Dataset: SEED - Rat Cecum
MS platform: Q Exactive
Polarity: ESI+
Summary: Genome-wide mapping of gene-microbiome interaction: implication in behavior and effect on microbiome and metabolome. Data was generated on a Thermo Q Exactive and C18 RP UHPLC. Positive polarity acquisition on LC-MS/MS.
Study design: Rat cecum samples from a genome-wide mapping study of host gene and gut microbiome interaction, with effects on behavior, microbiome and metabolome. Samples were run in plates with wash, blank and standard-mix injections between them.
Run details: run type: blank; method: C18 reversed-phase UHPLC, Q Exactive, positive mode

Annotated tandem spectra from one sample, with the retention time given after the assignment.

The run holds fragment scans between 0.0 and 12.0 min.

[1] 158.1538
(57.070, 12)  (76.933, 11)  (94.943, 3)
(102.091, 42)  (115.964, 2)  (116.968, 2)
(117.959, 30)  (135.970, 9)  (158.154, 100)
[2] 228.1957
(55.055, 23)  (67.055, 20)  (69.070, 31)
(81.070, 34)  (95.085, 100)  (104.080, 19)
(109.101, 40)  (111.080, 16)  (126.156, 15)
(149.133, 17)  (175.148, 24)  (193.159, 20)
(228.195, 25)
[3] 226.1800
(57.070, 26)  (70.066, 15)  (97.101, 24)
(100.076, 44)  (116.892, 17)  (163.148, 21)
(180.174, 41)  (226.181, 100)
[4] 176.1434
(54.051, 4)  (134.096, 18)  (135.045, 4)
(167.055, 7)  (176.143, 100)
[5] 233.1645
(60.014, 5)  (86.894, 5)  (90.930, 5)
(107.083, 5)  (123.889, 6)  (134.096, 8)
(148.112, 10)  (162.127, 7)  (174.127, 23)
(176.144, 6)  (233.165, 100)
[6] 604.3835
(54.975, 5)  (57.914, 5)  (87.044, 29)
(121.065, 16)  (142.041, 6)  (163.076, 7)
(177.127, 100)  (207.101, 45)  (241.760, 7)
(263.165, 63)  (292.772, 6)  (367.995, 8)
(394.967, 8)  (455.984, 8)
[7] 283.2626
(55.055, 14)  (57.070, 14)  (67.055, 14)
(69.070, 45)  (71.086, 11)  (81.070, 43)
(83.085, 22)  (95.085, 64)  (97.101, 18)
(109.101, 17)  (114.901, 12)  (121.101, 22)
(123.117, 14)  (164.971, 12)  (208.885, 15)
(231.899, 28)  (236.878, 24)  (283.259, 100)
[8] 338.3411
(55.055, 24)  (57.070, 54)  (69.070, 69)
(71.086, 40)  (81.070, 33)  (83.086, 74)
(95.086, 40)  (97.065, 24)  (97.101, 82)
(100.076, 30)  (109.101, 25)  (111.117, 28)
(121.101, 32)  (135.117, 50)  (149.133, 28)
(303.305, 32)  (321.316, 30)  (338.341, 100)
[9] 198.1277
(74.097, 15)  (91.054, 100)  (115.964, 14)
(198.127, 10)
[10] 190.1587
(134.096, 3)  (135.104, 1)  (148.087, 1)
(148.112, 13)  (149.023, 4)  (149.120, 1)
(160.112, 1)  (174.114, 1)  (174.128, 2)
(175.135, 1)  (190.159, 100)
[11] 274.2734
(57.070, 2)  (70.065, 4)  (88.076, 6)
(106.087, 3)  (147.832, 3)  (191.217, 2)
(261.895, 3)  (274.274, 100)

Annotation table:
1 (158.1538): C9H20NO+; most likely C9H19NO as [M+H]+. No structure assigned. Estimated probability 0.91. It comes off at 2.33 min.
Peaks: m/z 57.070 C4H9+ (loss of C5H11NO) | m/z 102.091 C5H12NO+ (loss of C4H8) | m/z 158.154 C9H20NO+ precursor
2 (228.1957): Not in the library, but it fragments like gabapentin (NCC1(CC(=O)O)CCCCC1) offset by +56.0626 = +C4H8. Likely C13H25NO2, observed as [M+H]+. The scaffold is a hypothesis. It comes off at 2.28 min.
Peaks: m/z 55.055 C4H7+ (loss of C9H19NO2) | m/z 67.055 C5H7+ (loss of C8H19NO2) | m/z 69.070 C5H9+ (loss of C8H17NO2) | m/z 81.070 C6H9+ (loss of C7H17NO2) | m/z 95.085 C7H11+ (loss of C6H15NO2) | m/z 109.101 C8H13+ (loss of C5H13NO2) | m/z 111.080 C7H11O+ (loss of C6H15NO) | m/z 149.133 C11H17+ (loss of C2H9NO2) | m/z 175.148 C13H19+ (loss of 2 H2O + NH3) | m/z 193.159 C13H21O+ (loss of H2O + NH3) | m/z 228.195 C13H26NO2+ precursor
3 (226.1800): C13H24NO2+; most likely C13H23NO2 as [M+H]+. No structure assigned. It comes off at 2.21 min.
Peaks: m/z 57.070 C4H9+ (loss of C9H15NO2) | m/z 70.066 C4H8N+ (loss of C9H16O2) | m/z 97.101 C7H13+ (loss of C6H11NO2) | m/z 100.076 C5H10NO+ (loss of C8H14O) | m/z 163.148 C12H19+ (loss of CH5NO2) | m/z 180.174 C12H22N+ (loss of CH2O2) | m/z 226.181 C13H24NO2+ precursor
4 (176.1434): Ion formula C12H18N+; adduct and structure open. It comes off at 2.03 min.
Peaks: m/z 134.096 C9H12N+ (loss of C3H6) | m/z 176.143 C12H18N+ precursor
5 (233.1645): Ion formula C14H21N2O+; adduct and structure open. Estimated probability 0.99. It comes off at 2.39 min.
Peaks: m/z 134.096 C9H12N+ (loss of C5H9NO) | m/z 148.112 C10H14N+ (loss of C4H7NO) | m/z 162.127 C11H16N+ (loss of C3H5NO) | m/z 174.127 C12H16N+ (loss of C2H5NO) | m/z 176.144 C12H18N+ (loss of C2H3NO) | m/z 233.165 C14H21N2O+ precursor
6 (604.3835): [M+NH4]+ of C34H50O8: Cc1cc(CCC(=O)OCCOCCOCCOC(=O)CCc2cc(C)c(O)c(C(C)(C)C)c2)cc(C(C)(C)C)c1O, or an isomer much like it. Class: Benzene and substituted derivatives. Estimated probability 0.91. It comes off at 2.62 min.
Chance of each structure for C34H50O8 [M+NH4]+: Cc1cc(CCC(=O)OCCOCCOCCOC(=O)CCc2cc(C)c(O)c(C(C)(C)C)c2)cc(C(C)(C)C)c1O, p=0.41 | other, p=0.59
Peaks: m/z 87.044 C4H7O2+ | m/z 121.065 C8H9O+ | m/z 163.076 C10H11O2+ | m/z 177.127 C12H17O+ | m/z 207.101 C12H15O3+ | m/z 263.165 C16H23O3+
7 (283.2626): Ion formula C18H35O2+; adduct and structure open. Estimated probability 1.00. It comes off at 2.68 min.
Peaks: m/z 55.055 C4H7+ | m/z 57.070 C4H9+ | m/z 67.055 C5H7+ | m/z 69.070 C5H9+ | m/z 71.086 C5H11+ | m/z 81.070 C6H9+ | m/z 83.085 C6H11+ | m/z 95.085 C7H11+ (loss of C11H24O2) | m/z 97.101 C7H13+ (loss of C11H22O2) | m/z 109.101 C8H13+ (loss of C10H22O2) | m/z 121.101 C9H13+ (loss of C9H22O2) | m/z 123.117 C9H15+ (loss of C9H20O2)
8 (338.3411): FA 22:1 amide, C22H43NO, [M+H]+ (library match). Compound class: fatty acid amide. It comes off at 2.74 min.
Peaks: m/z 55.055 C4H7+ | m/z 57.070 C4H9+ | m/z 69.070 C5H9+ | m/z 71.086 C5H11+ | m/z 81.070 C6H9+ | m/z 83.086 C6H11+ | m/z 95.086 C7H11+ | m/z 97.065 C6H9O+ | m/z 97.101 C7H13+ | m/z 100.076 C5H10NO+ | m/z 109.101 C8H13+ | m/z 111.117 C8H15+ | m/z 121.101 C9H13+ | m/z 135.117 C10H15+ | m/z 149.133 C11H17+ (loss of C11H27NO) | m/z 303.305 C22H39+ (loss of H2O + NH3) | m/z 321.316 C22H41O+ (loss of NH3) | m/z 338.341 C22H44NO+ precursor
9 (198.1277): Ion formula C14H16N+; adduct and structure open. Estimated probability 1.00. It comes off at 2.00 min.
Peaks: m/z 91.054 C7H7+ (loss of C7H9N) | m/z 198.127 C14H16N+ precursor
10 (190.1587): Ion formula C13H20N+; adduct and structure open. It comes off at 2.65 min.
Peaks: m/z 134.096 C9H12N+ (loss of C4H8) | m/z 148.112 C10H14N+ (loss of C3H6) | m/z 160.112 C11H14N+ (loss of C2H6) | m/z 174.128 C12H16N+ (loss of CH4) | m/z 190.159 C13H20N+ precursor
11 (274.2734): Ion formula C16H36NO2+; adduct and structure open. It comes off at 2.46 min.
Chance of each structure: Palmitic acid, CCCCCCCCCCCCCCCC(=O)O as [M+NH4]+, p=0.30 | Lauryldiethanolamine, CCCCCCCCCCCCN(CCO)CCO as [M+H]+, p=0.30 | Methyl pentadecanoate, CCCCCCCCCCCCCCC(=O)OC as [M+NH4]+, p=0.03 | other, p=0.37
Peaks: m/z 57.070 C4H9+ | m/z 70.065 C4H8N+ | m/z 88.076 C4H10NO+ (loss of C12H26O) | m/z 106.087 C4H12NO2+ (loss of C12H24) | m/z 274.274 C16H36NO2+ precursor
